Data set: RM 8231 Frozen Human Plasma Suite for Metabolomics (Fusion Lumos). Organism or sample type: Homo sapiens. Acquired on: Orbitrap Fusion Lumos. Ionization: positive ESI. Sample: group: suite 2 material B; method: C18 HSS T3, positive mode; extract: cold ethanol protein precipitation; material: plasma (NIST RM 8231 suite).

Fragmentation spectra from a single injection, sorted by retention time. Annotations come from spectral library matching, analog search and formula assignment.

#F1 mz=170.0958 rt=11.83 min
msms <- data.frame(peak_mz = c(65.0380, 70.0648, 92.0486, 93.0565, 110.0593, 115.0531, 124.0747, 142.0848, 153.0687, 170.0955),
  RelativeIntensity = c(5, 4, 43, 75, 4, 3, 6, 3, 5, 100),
  ion = c("C5H5+", "C4H8N+", "C6H6N+ (C6H6 lost)", "C6H7N+•", NA, "C9H7+ (C3H5N lost)", NA, NA, "C12H9+ (NH3 lost)", "C12H12N+ (precursor)"))
ID: The ion is C12H12N+. Likely class: Benzene and substituted derivatives.

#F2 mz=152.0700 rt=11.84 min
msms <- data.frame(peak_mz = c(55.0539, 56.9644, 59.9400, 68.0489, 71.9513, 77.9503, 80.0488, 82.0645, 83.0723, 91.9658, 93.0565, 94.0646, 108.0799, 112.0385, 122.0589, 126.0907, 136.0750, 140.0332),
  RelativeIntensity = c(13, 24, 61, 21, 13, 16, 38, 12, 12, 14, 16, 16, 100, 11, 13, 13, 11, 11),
  ion = c("C4H7+ (C4H3NO2 lost)", NA, NA, "C4H6N+ (C4H4O2 lost)", NA, NA, "C5H6N+ (C3H4O2 lost)", "C5H8N+ (C3H2O2 lost)", NA, NA, "C6H7N+•", "C6H8N+ (C2H2O2 lost)", "C7H10N+ (CO2 lost)", "C5H6NO2+ (C3H4 lost)", "C7H8NO+ (CH2O lost)", NA, NA, NA))
ID: The ion is C8H10NO2+.

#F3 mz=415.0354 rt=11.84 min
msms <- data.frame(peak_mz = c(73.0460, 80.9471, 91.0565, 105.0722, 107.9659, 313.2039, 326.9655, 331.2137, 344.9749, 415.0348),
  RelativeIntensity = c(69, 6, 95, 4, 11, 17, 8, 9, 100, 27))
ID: No annotation.

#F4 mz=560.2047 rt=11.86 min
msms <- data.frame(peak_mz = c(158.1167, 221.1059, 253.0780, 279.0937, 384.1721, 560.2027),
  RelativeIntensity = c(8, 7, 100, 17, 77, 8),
  ion = c("C8H16NO2+", "C15H13N2+", "C15H13N2S+", "C17H15N2S+", "C21H26N3O2S+", "C27H34N3O8S+ (precursor)"))
ID: Likely formula C27H33N3O8S ([M+H]+, ion C27H34N3O8S+). Likely class: Benzothiazepines.
Candidates for C27H33N3O8S [M+H]+, with the chance of each: O=C(O)C1OC(OCCOCCN2CCN(C3=Nc4ccccc4Sc4ccccc43)CC2)C(O)C(O)C1O (in silico), p=22%; O=COC1OC(OCCOCCN2CCN(C3=Nc4ccccc4Sc4ccccc43)CC2)C(O)C(O)C1O, p=3%; not listed, p=75%

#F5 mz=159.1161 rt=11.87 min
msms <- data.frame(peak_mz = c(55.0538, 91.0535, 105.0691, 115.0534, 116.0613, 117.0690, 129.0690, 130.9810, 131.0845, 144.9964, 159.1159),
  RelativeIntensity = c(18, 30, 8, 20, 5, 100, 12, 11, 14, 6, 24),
  ion = c("C4H7+", "C7H7+ (C5H8 lost)", "C8H9+ (C4H6 lost)", "C9H7+ (C3H8 lost)", NA, "C9H9+ (C3H6 lost)", "C10H9+ (C2H6 lost)", NA, "C10H11+ (C2H4 lost)", NA, "C12H15+ (precursor)"))
ID: The ion is C12H15+.

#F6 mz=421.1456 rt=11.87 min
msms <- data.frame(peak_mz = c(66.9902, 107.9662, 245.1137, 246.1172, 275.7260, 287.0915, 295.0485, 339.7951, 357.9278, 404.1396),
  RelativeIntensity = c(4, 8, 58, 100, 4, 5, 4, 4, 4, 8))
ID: No annotation.

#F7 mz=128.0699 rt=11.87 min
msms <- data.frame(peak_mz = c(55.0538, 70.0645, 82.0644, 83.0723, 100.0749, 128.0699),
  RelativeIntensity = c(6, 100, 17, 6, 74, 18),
  ion = c("C4H7+ (C2H3NO2 lost)", "C4H8N+ (C2H2O2 lost)", "C5H8N+ (CH2O2 lost)", NA, "C5H10NO+ (CO lost)", "C6H10NO2+ (precursor)"))
ID: The ion is C6H10NO2+.

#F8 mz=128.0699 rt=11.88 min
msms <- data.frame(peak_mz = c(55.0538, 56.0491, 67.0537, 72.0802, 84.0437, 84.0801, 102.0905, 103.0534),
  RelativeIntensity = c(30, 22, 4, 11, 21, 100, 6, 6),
  ion = c("C4H7+ (C2H3NO2 lost)", "C3H6N+ (C3H4O2 lost)", "C5H7+ (CH3NO2 lost)", "C4H10N+ (C2O2 lost)", "C4H6NO+ (C2H4O lost)", "C5H10N+ (CO2 lost)", NA, NA))
ID: The ion is C6H10NO2+.

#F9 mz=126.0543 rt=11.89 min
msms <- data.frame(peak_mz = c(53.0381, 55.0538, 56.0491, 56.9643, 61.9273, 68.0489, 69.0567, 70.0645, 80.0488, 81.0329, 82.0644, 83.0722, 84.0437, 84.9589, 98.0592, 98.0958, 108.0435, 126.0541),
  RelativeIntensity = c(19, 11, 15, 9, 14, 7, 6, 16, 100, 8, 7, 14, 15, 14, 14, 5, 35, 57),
  ion = c("C4H5+ (C2H3NO2 lost)", "C4H7+ (C2HNO2 lost)", "C3H6N+ (C3H2O2 lost)", NA, NA, "C4H6N+ (C2H2O2 lost)", NA, "C4H8N+ (C2O2 lost)", "C5H6N+ (CH2O2 lost)", "C5H5O+ (CH3NO lost)", "C5H8N+ (CO2 lost)", NA, "C4H6NO+ (C2H2O lost)", NA, "C5H8NO+ (CO lost)", NA, "C6H6NO+ (H2O lost)", "C6H8NO2+ (precursor)"))
ID: The ion is C6H8NO2+.

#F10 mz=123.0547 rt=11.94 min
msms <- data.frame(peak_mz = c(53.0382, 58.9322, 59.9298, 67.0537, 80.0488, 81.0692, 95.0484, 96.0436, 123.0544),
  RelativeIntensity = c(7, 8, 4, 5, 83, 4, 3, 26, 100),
  ion = c("C4H5+ (C2H2N2O lost)", NA, NA, NA, "C5H6N+ (HNCO lost)", NA, NA, "C5H6NO+ (HCN lost)", "C6H7N2O+ (precursor)"))
ID: Formula C6H6N2O, ion [M+H]+. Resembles Nicotinamide (NC(=O)c1cccnc1) but not peak for peak; possibly an isomer. The isomer Isonicotinamide (NC(=O)c1ccncc1) fits about as well.

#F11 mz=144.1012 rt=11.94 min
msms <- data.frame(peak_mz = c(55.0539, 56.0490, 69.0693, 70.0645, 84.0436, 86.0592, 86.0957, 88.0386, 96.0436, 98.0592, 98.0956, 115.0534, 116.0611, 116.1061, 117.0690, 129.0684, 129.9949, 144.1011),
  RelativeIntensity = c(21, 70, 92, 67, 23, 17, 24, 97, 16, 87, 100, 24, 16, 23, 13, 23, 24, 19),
  ion = c("C4H7+ (C3H7NO2 lost)", "C3H6N+ (C4H8O2 lost)", "C5H9+ (C2H5NO2 lost)", "C4H8N+ (C3H6O2 lost)", "C4H6NO+ (C3H8O lost)", "C4H8NO+ (C3H6O lost)", "C5H12N+ (C2H2O2 lost)", "C3H6NO2+ (C4H8 lost)", "C5H6NO+ (C2H8O lost)", "C5H8NO+ (C2H6O lost)", "C6H12N+ (CH2O2 lost)", NA, NA, "C6H14NO+ (CO lost)", NA, NA, NA, "C7H14NO2+ (precursor)"))
ID: The ion is C7H14NO2+.

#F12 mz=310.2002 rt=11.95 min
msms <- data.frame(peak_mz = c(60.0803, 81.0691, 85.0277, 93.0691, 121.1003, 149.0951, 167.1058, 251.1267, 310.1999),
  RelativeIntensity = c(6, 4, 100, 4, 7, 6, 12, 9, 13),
  ion = c("C3H10N+", "C6H9+", "C4H5O2+", "C7H9+", "C9H13+", "C10H13O+", "C10H15O2+", "C14H19O4+ (C3H9N lost)", "C17H28NO4+ (precursor)"))
ID: Lipid: CAR 10:3 (C17H27NO4, [M+H]+).

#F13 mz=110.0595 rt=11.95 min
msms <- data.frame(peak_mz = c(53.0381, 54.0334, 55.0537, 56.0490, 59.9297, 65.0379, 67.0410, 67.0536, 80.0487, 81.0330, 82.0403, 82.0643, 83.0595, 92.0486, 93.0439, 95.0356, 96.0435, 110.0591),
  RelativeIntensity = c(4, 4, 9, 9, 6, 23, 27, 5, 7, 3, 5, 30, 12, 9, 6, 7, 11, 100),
  ion = c("C4H5+ (C2H3NO lost)", "C3H4N+ (C3H4O lost)", "C4H7+ (C2HNO lost)", "C3H6N+ (C3H2O lost)", NA, "C5H5+ (CH3NO lost)", NA, "C5H7+ (HNCO lost)", "C5H6N+ (CH2O lost)", "C5H5O+ (CH3N lost)", NA, "C5H8N+ (CO lost)", NA, "C6H6N+ (H2O lost)", NA, "C5H5NO+•", "C5H6NO+ (CH2 lost)", "C6H8NO+ (precursor)"))
ID: Likely formula C6H7NO ([M+H]+, ion C6H8NO+).

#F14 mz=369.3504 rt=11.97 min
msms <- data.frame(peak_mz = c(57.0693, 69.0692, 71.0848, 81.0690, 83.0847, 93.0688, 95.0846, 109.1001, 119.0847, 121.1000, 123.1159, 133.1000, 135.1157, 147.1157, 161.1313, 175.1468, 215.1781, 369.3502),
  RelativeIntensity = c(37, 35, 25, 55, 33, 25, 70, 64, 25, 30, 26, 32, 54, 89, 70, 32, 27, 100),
  ion = c("C4H9+", "C5H9+", "C5H11+", "C6H9+", "C6H11+", "C7H9+", "C7H11+", "C8H13+", "C9H11+", "C9H13+", "C9H15+", "C10H13+", "C10H15+", "C11H15+", "C12H17+", "C13H19+", "C16H23+", "C27H45+ (precursor)"))
ID: The ion is C27H45+. Likely class: Steroids and steroid derivatives.

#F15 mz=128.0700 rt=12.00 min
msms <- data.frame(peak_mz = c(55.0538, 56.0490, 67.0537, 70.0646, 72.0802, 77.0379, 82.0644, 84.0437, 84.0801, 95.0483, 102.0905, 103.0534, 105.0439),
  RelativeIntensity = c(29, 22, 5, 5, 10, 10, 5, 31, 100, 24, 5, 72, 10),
  ion = c("C4H7+ (C2H3NO2 lost)", "C3H6N+ (C3H4O2 lost)", "C5H7+ (CH3NO2 lost)", "C4H8N+ (C2H2O2 lost)", "C4H10N+ (C2O2 lost)", NA, "C5H8N+ (CH2O2 lost)", "C4H6NO+ (C2H4O lost)", "C5H10N+ (CO2 lost)", NA, NA, NA, NA))
ID: The ion is C6H10NO2+.

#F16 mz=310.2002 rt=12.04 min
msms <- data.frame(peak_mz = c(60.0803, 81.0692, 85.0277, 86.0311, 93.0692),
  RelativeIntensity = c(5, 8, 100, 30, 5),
  ion = c("C3H10N+", "C6H9+", "C4H5O2+", NA, "C7H9+"))
ID: The ion is C17H28NO4+. Likely class: Fatty Acyls.

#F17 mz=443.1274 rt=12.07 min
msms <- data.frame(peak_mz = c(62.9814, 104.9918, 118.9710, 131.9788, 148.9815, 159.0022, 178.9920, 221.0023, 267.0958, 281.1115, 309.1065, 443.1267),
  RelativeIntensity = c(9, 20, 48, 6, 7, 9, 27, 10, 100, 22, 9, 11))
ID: Unassigned.

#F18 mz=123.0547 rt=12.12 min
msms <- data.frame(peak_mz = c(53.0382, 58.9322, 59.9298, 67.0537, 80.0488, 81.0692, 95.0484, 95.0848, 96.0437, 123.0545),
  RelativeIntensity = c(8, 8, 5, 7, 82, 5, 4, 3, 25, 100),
  ion = c("C4H5+ (C2H2N2O lost)", NA, NA, NA, "C5H6N+ (HNCO lost)", NA, NA, NA, "C5H6NO+ (HCN lost)", "C6H7N2O+ (precursor)"))
ID: [M+H]+ of C6H6N2O. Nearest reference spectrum Nicotinamide, NC(=O)c1cccnc1; the fit is partial, so an isomer is as likely. Alternative with the same formula: Isonicotinamide (NC(=O)c1ccncc1).

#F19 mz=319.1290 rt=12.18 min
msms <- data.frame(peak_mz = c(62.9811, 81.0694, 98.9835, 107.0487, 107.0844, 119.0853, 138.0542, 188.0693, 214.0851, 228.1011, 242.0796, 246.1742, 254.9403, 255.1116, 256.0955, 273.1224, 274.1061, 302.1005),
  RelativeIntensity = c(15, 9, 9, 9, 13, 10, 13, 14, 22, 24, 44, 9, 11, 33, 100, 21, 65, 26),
  ion = c(NA, "C6H9+", NA, "C7H7O+", "C8H11+", "C9H11+", "C7H8NO2+", "C11H10NO2+", "C13H12NO2+", "C14H14NO2+ (C2H5NO3 lost)", "C14H12NO3+ (C2H7NO2 lost)", NA, NA, "C15H15N2O2+ (CH2O2 + H2O lost)", "C15H14NO3+ (CH5NO2 lost)", NA, "C15H16NO4+ (CH3NO lost)", "C16H16NO5+ (NH3 lost)"))
ID: The ion is C16H19N2O5+.

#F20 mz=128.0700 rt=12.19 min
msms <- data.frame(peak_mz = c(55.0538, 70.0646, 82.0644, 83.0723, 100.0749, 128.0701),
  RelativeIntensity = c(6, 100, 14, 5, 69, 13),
  ion = c("C4H7+ (C2H3NO2 lost)", "C4H8N+ (C2H2O2 lost)", "C5H8N+ (CH2O2 lost)", NA, "C5H10NO+ (CO lost)", "C6H10NO2+ (precursor)"))
ID: The ion is C6H10NO2+.
Candidates for C6H9NO2 [M+H]+, with the chance of each: 5,6,7,7a-tetrahydro-3H-pyrrolo[1,2-c][1,3]oxazol-1-one, O=C1OCN2CCCC12, p=21%; not listed, p=79%
